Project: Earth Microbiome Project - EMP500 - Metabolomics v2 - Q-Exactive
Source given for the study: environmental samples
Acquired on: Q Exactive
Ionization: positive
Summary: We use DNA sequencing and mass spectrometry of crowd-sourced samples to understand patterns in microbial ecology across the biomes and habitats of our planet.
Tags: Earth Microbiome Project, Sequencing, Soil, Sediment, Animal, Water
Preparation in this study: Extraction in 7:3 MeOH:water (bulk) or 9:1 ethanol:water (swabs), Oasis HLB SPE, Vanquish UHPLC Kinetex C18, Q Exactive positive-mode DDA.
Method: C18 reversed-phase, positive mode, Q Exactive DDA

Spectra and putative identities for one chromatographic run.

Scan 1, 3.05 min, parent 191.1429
67.0544 : 5 (C5H7+)
69.0701 : 9 (C5H9+)
71.0496 : 6 (C4H7O+)
81.0699 : 6 (C6H9+)
83.0855 : 6 (C6H11+)
91.0545 : 9 (C7H7+)
93.0700 : 11 (C7H9+)
95.0488 : 7 (C6H7O+)
105.0699 : 21 (C8H9+)
107.0853 : 28 (C8H11+)
109.0651 : 8 (C7H9O+)
109.1011 : 18 (C8H13+)
119.0852 : 11 (C9H11+)
121.1009 : 17 (C9H13+)
131.0857 : 30 (C10H11+)
133.1010 : 87 (C10H13+)
135.0804 : 35 (C9H11O+)
145.1013 : 7 (C11H13+)
147.1169 : 5 (C11H15+)
149.0963 : 13 (C10H13O+)
149.1324 : 25 (C11H17+)
156.9510 : 4
163.1113 : 5 (C11H15O+)
166.9600 : 5
173.1325 : 56 (C13H17+)
191.1428 : 100 (C13H19O+ (precursor))
Ion formula C13H19O+; adduct and structure open. (p = 1.00)

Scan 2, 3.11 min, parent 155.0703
69.0338 : 100 (C4H5O+)
72.9373 : 13
90.9477 : 11
113.9636 : 28
131.9742 : 16
Ion formula C8H11O3+; adduct and structure open. Another ion of the same compound would help confirm this. (p = 0.95)

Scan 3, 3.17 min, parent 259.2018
55.0546 : 8 (C4H7+)
72.0810 : 100 (C4H10N+)
86.0964 : 76 (C5H12N+)
146.1175 : 7 (C7H16NO2+)
160.1331 : 94 (C8H18NO2+)
185.1644 : 8 (C10H21N2O+)
259.2012 : 9 (C13H27N2O3+ (precursor))
Likely formula C13H26N2O3 ([M+H]+, ion C13H27N2O3+). Class: Carboxylic acids and derivatives. (p = 1.00).
Chance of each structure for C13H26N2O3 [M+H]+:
  CCOC(=O)C(NC(=O)C(N)C(C)C)C(C)CC (in silico): 0.13
  not listed: 0.87

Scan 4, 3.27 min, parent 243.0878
172.0867 : 19 (C10H10N3+)
198.0664 : 3 (C11H8N3O+)
200.0815 : 4 (C11H10N3O+)
216.0766 : 18 (C11H10N3O2+)
219.0084 : 2
243.0875 : 100 (C12H11N4O2+ (precursor))
Best structure, with high confidence: lumichrome, Cc1cc2nc3[nH]c(=O)[nH]c(=O)c3nc2cc1C (C12H10N4O2, [M+H]+). Class: Pteridines and derivatives. (p = 0.95).
Chance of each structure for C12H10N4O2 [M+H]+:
  lumichrome, Cc1cc2nc3[nH]c(=O)[nH]c(=O)c3nc2cc1C: 0.95
  not listed: 0.05

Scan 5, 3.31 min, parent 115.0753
55.0547 : 5 (C4H7+)
55.9349 : 21
69.0338 : 69 (C4H5O+)
72.9374 : 6
73.0650 : 60 (C4H9O+)
73.9378 : 6
87.0441 : 100 (C4H7O2+)
90.9476 : 4
91.9481 : 5
Ion formula C6H11O2+; adduct and structure open. (p = 0.99)

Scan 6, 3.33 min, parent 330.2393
70.9604 : 5
86.0964 : 100 (C5H12N+)
92.0032 : 5
98.0615 : 5
146.1175 : 61 (C7H16NO2+)
152.8927 : 5
157.1334 : 42 (C8H17N2O+)
160.1334 : 5 (C8H18NO2+)
185.1281 : 26 (C9H17N2O2+)
214.0643 : 7
217.1546 : 9 (C10H21N2O3+)
Likely formula C16H31N3O4 ([M+H]+, ion C16H32N3O4+). Class: Polypeptides. (p = 0.98)

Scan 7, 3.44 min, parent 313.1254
58.8994 : 6
127.0365 : 8 (C4H8NaO3+)
142.1476 : 7
209.0785 : 13 (C9H14NaO4+)
213.0734 : 17 (C8H14NaO5+)
227.0890 : 27 (C9H16NaO5+)
260.0288 : 7
263.1609 : 6
313.1255 : 100 (C13H22NaO7+ (precursor))
Likely formula C13H22O7 ([M+Na]+, ion C13H22NaO7+). (p = 0.95).
Chance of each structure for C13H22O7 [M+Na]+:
  COC(=O)CC(C)OC(=O)CC(C)OC(=O)CC(C)O: 0.13
  not listed: 0.87

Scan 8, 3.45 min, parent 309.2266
57.0339 : 9 (C3H5O+)
59.0495 : 100 (C3H7O+)
117.0912 : 14 (C6H13O2+)
Likely formula C15H32O6 ([M+H]+, ion C15H33O6+). Class: Organooxygen compounds. (p = 1.00).
Chance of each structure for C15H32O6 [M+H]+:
  PPG (5), CC(O)COC(C)COC(C)COC(C)COC(C)CO: 0.28
  CC(O)COCC(C)OC(C)COCC(C)OC(C)CO: 0.08
  CC(O)COC(C)COCC(C)OCC(C)OCC(C)O: 0.04
  OCCCOCCCOCCCOCCCOCCCO: 0.03
  not listed: 0.57

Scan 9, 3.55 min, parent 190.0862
106.0650 : 6 (C7H8N+)
134.0599 : 58 (C8H8NO+)
162.0548 : 100 (C9H8NO2+)
190.0861 : 21 (C11H12NO2+ (precursor))
Likely formula C11H11NO2 ([M+H]+, ion C11H12NO2+). (p = 0.94).
Chance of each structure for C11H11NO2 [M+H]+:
  6-ethoxy-1H-quinolin-4-one, CCOc1ccc2[nH]ccc(=O)c2c1: 0.38
  6-ethoxy-1H-quinolin-2-one, CCOc1ccc2[nH]c(=O)ccc2c1: 0.03
  not listed: 0.59

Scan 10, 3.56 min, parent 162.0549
106.0650 : 15 (C7H8N+)
134.0599 : 100 (C8H8NO+)
162.0548 : 69 (C9H8NO2+ (precursor))
Ion formula C9H8NO2+; adduct and structure open. (p = 1.00)

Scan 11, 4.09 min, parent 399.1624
64.9778 : 5
118.9175 : 3
174.8799 : 3
195.0625 : 14 (C8H12NaO4+)
209.0781 : 21 (C9H14NaO4+)
213.0733 : 26 (C8H14NaO5+)
227.0883 : 22 (C9H16NaO5+)
281.0523 : 4
295.1151 : 37 (C13H20NaO6+)
299.1101 : 11 (C12H20NaO7+)
313.1259 : 18 (C13H22NaO7+)
390.9668 : 4
399.1624 : 100 (C17H28NaO9+ (precursor))
Likely formula C17H28O9 ([M+Na]+, ion C17H28NaO9+). Class: Carboxylic acids and derivatives. (p = 0.99).
Chance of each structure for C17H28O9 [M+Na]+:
  COC(=O)CC(C)OC(=O)CC(C)OC(=O)CC(C)OC(=O)CC(C)O (in silico): 0.20
  not listed: 0.80

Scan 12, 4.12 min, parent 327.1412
123.9691 : 2
127.0364 : 3 (C4H8NaO3+)
213.0733 : 22 (C8H14NaO5+)
222.1851 : 3
223.0941 : 39 (C10H16NaO4+)
227.0879 : 6 (C9H16NaO5+)
270.9084 : 2
327.1412 : 100 (C14H24NaO7+ (precursor))
Likely formula C14H24O7 ([M+Na]+, ion C14H24NaO7+). (p = 0.97).
Chance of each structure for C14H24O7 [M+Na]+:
  CCOC(=O)CC(C)OC(=O)CC(C)OC(=O)CC(C)O: 0.23
  6-[4-(4-hydroxybutanoyloxy)butanoyloxy]hexanoic acid, O=C(O)CCCCCOC(=O)CCCOC(=O)CCCO: 0.03
  not listed: 0.74

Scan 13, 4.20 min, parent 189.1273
55.9902 : 4
56.9158 : 4
56.9652 : 7
57.9952 : 4
105.0697 : 6 (C8H9+)
107.1474 : 5
119.0531 : 4
119.0854 : 14 (C9H11+)
145.1010 : 15 (C11H13+)
147.1166 : 18 (C11H15+)
156.0930 : 24 (C12H12+•)
159.1174 : 6 (C12H15+)
171.1166 : 67 (C13H15+)
189.1272 : 100 (C13H17O+ (precursor))
Ion formula C13H17O+; adduct and structure open. (p = 1.00)

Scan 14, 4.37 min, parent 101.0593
55.0546 : 7 (C4H7+)
59.0496 : 79 (C3H7O+)
59.0608 : 15
60.0447 : 10
69.0337 : 100 (C4H5O+)
72.9373 : 5
101.0597 : 13 (C5H9O2+ (precursor))
Ion formula C5H9O2+; adduct and structure open. (p = 0.99)

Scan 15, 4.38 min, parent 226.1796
52.9515 : 5
55.0546 : 7 (C4H7+)
57.0703 : 7 (C4H9+)
58.0654 : 7 (C3H8N+)
58.9004 : 6
67.0545 : 9 (C5H7+)
69.0702 : 15 (C5H9+)
71.0856 : 9 (C5H11+)
81.0700 : 34 (C6H9+)
83.0856 : 34 (C6H11+)
85.0649 : 7 (C5H9O+)
93.0696 : 14 (C7H9+)
95.0855 : 21 (C7H11+)
97.0645 : 10 (C6H9O+)
97.1014 : 14 (C7H13+)
100.0759 : 8 (C5H10NO+)
107.0854 : 15 (C8H11+)
121.1014 : 13 (C9H13+)
124.1123 : 9 (C8H14N+)
131.0857 : 7 (C10H11+)
155.9427 : 6
163.1476 : 32 (C12H19+)
173.1326 : 15 (C13H17+)
180.1740 : 67 (C12H22N+)
181.1595 : 10 (C12H21O+)
198.1849 : 14 (C12H24NO+)
208.1704 : 8 (C13H22NO+)
226.1798 : 100 (C13H24NO2+ (precursor))
Ion formula C13H24NO2+; adduct and structure open. (p = 1.00)

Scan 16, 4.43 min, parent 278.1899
58.0655 : 3 (C3H8N+ dimethyliminium)
84.0807 : 11 (C5H10N+)
91.0541 : 37 (C7H7+ benzyl/tropylium)
105.0698 : 33 (C8H9+)
117.0698 : 28 (C9H9+)
129.0697 : 2 (C10H9+)
155.0852 : 7 (C12H11+)
178.0771 : 3
179.0854 : 3 (C14H11+)
191.0852 : 15 (C15H11+)
204.0929 : 2
205.1012 : 6 (C16H13+)
207.1163 : 2 (C16H15+)
218.1089 : 8 (C17H14+•)
233.1323 : 40 (C18H17+)
278.1900 : 100 (C20H24N+ (precursor))
Level 2: Amitriptyline | C20H23N | [M+H]+ | CN(C)CCC=C1c2ccccc2CCc2ccccc21. Class: Dibenzocycloheptenes.

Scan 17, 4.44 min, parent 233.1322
91.0542 : 62 (C7H7+)
105.0698 : 27 (C8H9+)
117.0698 : 23 (C9H9+)
150.8545 : 3
155.0851 : 10 (C12H11+)
178.0775 : 4
191.0849 : 13 (C15H11+)
204.0927 : 7 (C16H12+•)
205.1005 : 11 (C16H13+)
218.1098 : 16 (C17H14+•)
233.1321 : 100 (C18H17+ (precursor))
Ion formula C18H17+; adduct and structure open. (p = 1.00)

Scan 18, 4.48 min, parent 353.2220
98.0599 : 47 (C5H8NO+)
112.0755 : 14 (C6H10NO+)
124.0756 : 16 (C7H10NO+)
126.0909 : 19 (C7H12NO+)
131.0855 : 34 (C10H11+)
138.0909 : 40 (C8H12NO+)
155.0854 : 5 (C12H11+)
157.1012 : 7 (C12H13+)
183.1164 : 27 (C14H15+)
260.2756 : 6
268.1700 : 28 (C18H22NO+)
340.7216 : 6
353.2235 : 100 (C22H29N2O2+ (precursor))
Ion formula C22H29N2O2+; adduct and structure open. (p = 0.99)

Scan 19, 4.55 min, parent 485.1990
127.9234 : 4
150.8546 : 4
169.7991 : 4
195.0625 : 27 (C8H12NaO4+)
209.0788 : 34 (C9H14NaO4+)
213.0731 : 22 (C8H14NaO5+)
227.0898 : 9 (C9H16NaO5+)
281.0974 : 22
285.9215 : 5
295.1156 : 51 (C13H20NaO6+)
299.1104 : 14 (C12H20NaO7+)
313.1249 : 30 (C13H22NaO7+)
381.1520 : 23 (C17H26NaO8+)
399.1628 : 19 (C17H28NaO9+)
485.1997 : 100 (C21H34NaO11+ (precursor))
Likely formula C21H34O11 ([M+Na]+, ion C21H34NaO11+). Class: Carboxylic acids and derivatives. (p = 1.00).
Chance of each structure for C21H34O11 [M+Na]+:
  COC(=O)CC(C)OC(=O)CC(C)OC(=O)CC(C)OC(=O)CC(C)OC(=O)CC(C)O (in silico): 0.20
  not listed: 0.80

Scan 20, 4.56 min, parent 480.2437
69.0338 : 100 (C4H5O+)
83.0492 : 28 (C5H7O+)
87.0441 : 25 (C4H7O2+)
101.0598 : 13 (C5H9O2+)
105.0547 : 5 (C4H9O3+)
155.0702 : 25 (C8H11O3+)
169.0856 : 13 (C9H13O3+)
173.0806 : 10 (C8H13O4+)
187.0962 : 7 (C9H15O4+)
259.1183 : 5 (C12H19O6+)
297.2096 : 4
Likely formula C21H34O11 ([M+NH4]+, ion C21H38NO11+). Class: Carboxylic acids and derivatives. (p = 0.99)
